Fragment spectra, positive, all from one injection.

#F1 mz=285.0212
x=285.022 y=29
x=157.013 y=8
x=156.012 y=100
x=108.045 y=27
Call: Sulfachloropyridazine, Nc1ccc(S(=O)(=O)Nc2ccc(Cl)nn2)cc1; C10H9ClN4O2S, [M+H]+. No standard was run. (p = 0.91). tR 3.6 min.
Peaks:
108.045 C6H6NO+
156.012 C6H6NO2S+ (piece *S(=O)(=O)c1ccc(N)cc1)
285.022 precursor
Ranked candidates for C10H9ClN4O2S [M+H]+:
Sulfachloropyridazine, Nc1ccc(S(=O)(=O)Nc2ccc(Cl)nn2)cc1, p=0.91
Sulfaclozine, Nc1ccc(S(=O)(=O)Nc2cncc(Cl)n2)cc1, p=0.04
other, p=0.05

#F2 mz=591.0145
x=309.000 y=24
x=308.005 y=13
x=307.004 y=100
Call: Composition C20H18Cl2N8NaO4S2+; not identified further. Likely class: Benzene and substituted derivatives. (p = 0.97). tR 3.7 min.

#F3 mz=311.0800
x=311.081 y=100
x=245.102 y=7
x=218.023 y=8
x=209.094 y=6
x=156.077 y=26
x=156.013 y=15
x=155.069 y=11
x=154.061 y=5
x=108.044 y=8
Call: Sulfadimethoxine, C12H14N4O4S, [M+H]+, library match (level 2). SMILES COc1cc(NS(=O)(=O)c2ccc(N)cc2)nc(OC)n1 Could also be Sulfadoxine (COc1ncnc(NS(=O)(=O)c2ccc(N)cc2)c1OC). tR 4.2 min.
Peaks:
108.044 C6H6NO+
154.061 C6H8N3O2+
155.069 C6H9N3O2+•
156.077 C6H10N3O2+
218.023 C6H8N3O4S+ (C6H7N lost)
245.102 C12H13N4O2+ (H2O2S lost)
311.081 precursor

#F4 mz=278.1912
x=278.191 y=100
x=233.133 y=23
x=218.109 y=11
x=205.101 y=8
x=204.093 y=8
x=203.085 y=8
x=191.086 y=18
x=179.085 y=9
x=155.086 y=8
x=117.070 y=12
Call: Composition C20H24N+; not identified further. (p = 1.00). tR 4.7 min.
Peaks:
117.070 C9H9+
155.086 C12H11+
179.085 C14H11+ (C6H13N lost)
191.086 C15H11+ (C5H13N lost)
204.093 C16H12+•
205.101 C16H13+ (C4H11N lost)
218.109 C17H14+•
233.133 C18H17+ (C2H7N lost)
278.191 precursor

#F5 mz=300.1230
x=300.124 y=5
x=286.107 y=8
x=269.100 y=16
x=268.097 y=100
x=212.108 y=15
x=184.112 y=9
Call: Ion C17H18NO4+, likely [M+H]+ of C17H17NO4; structure open. (p = 1.00). tR 5.2 min.
Peaks:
184.112 C13H14N+
268.097 C16H14NO3+ (CH4O lost)
286.107 C16H16NO4+ (CH2 lost)
300.124 precursor
Ranked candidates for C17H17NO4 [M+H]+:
COC(=O)c1cc2cc3c4c(c2oc1=O)CCCN4CCC3 (in silico), p=0.20
other, p=0.80

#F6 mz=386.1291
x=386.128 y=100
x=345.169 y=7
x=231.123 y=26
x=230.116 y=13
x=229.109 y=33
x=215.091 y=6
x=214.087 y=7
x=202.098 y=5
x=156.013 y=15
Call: Ion C18H20N5O3S+, likely [M+H]+ of C18H19N5O3S; structure open. (p = 0.96). tR 5.4 min.
Peaks:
214.087 C13H12NO2+
229.109 C12H13N4O+
230.116 C14H16NO2+
231.123 C12H15N4O+
386.128 precursor
Ranked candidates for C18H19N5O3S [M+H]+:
Nc1ccc(S(=O)(=O)Nc2nc3ccccc3nc2N2CCOCC2)cc1, p=0.11
other, p=0.89

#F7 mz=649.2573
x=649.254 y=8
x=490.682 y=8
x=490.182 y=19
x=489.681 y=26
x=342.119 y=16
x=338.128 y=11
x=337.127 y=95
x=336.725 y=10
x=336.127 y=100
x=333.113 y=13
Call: Composition C36H38N2NaO8+; not identified further. (p = 0.91). tR 5.6 min.
Peaks:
333.113 C21H17O4+
342.119 C15H20NO8+
649.254 precursor
Ranked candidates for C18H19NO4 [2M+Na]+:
Coumarin 314, CCOC(=O)c1cc2cc3c4c(c2oc1=O)CCCN4CCC3, p=0.30
other, p=0.70

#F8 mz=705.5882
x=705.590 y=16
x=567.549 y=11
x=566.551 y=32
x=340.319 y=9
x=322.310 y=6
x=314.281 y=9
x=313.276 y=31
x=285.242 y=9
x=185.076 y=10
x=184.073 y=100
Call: sphingomyelin; SM 34:0;O2; C39H81N2O6P; [M+H]+. Sum composition; the individual chains are not resolved. tR 9.7 min.
Peaks:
184.073 C5H15NO4P+
285.242 C17H33O3+
322.310 C21H40NO+
340.319 C21H42NO2+
566.551 C36H72NO3+
705.590 precursor

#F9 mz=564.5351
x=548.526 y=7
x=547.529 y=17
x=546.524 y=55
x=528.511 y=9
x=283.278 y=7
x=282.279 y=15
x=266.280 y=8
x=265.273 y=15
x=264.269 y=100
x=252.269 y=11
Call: Head-group and chain ions give ceramide: Cer 18:1;O2/18:1, C36H69NO3, [M+H]+. Double-bond positions are not determined. tR 10.5 min.
Peaks:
252.269 C17H34N+
264.269 C18H34N+
282.279 C18H36NO+
528.511 C36H66NO+ (2 H2O lost)
546.524 C36H68NO2+ (H2O lost)

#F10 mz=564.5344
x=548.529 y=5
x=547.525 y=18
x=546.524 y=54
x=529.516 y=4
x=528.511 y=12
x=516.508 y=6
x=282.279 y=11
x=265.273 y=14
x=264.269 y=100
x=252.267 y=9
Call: ceramide; Cer 18:1;O2/18:1; C36H69NO3; [M+H]+. Double-bond positions are not determined. tR 11.0 min.
Peaks:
252.267 C17H34N+
264.269 C18H34N+
282.279 C18H36NO+
528.511 C36H66NO+ (2 H2O lost)
546.524 C36H68NO2+ (H2O lost)

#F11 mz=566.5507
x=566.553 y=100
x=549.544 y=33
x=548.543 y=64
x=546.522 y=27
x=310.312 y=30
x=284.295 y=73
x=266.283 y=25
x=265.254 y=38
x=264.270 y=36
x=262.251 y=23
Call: Lipid: Cer 36:1;O2 (C36H71NO3, [M+H]+). tR 11.9 min.
Peaks:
265.254 C18H33O+
266.283 C18H36N+
284.295 C18H38NO+
548.543 C36H70NO2+ (H2O lost)
566.553 precursor

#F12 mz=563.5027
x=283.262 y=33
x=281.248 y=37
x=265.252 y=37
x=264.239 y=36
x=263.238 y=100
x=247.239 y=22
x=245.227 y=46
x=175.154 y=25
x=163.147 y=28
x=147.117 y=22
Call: Composition C36H67O4+; not identified further. (p = 1.00). tR 12.4 min.
Peaks:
147.117 C11H15+
163.147 C12H19+
245.227 C18H29+
263.238 C18H31O+
265.252 C18H33O+
281.248 C18H33O2+
283.262 C18H35O2+

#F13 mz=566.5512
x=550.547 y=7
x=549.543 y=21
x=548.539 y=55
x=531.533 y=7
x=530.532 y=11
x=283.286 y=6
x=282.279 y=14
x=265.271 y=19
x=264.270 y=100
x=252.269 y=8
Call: [M+H]+ of Cer 18:1;O2/18:0, C36H71NO3 (rule-based lipid annotation). tR 13.1 min.
Peaks:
252.269 C17H34N+
264.270 C18H34N+
282.279 C18H36NO+
530.532 C36H68NO+ (2 H2O lost)
548.539 C36H70NO2+ (H2O lost)

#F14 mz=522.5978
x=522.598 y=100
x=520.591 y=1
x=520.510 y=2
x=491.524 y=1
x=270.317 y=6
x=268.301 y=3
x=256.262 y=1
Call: Composition C36H76N+; not identified further. (p = 0.95). tR 13.3 min.
Peaks:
268.301 C18H38N+
270.317 C18H40N+

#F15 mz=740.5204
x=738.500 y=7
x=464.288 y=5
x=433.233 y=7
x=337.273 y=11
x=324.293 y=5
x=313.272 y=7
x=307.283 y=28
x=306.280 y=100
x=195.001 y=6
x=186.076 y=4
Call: [M+H]+ of C41H74NO8P: LNAPE 18:2/N-18:2, CCCCCC=CCC=CCCCCCCCC(=O)NCCOP(=O)(O)OCC(O)COC(=O)CCCCCCCC=CCC=CCCCCC, or an isomer much like it. (p = 0.94). tR 13.6 min.
Peaks:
186.076 C8H12NO4+
306.280 C20H36NO+
313.272 C19H37O3+
337.273 C21H37O3+
433.233 C21H38O7P+
Ranked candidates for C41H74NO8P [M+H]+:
LNAPE 18:2/N-18:2, CCCCCC=CCC=CCCCCCCCC(=O)NCCOP(=O)(O)OCC(O)COC(=O)CCCCCCCC=CCC=CCCCCC, p=0.36
other, p=0.64

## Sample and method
Mass spectrometer: maXis
Study design: Fecal samples from people with cystic fibrosis were profiled by LC-MS for GNPS analysis.
Sample metadata: run type: standard
Title: CF Fecal study
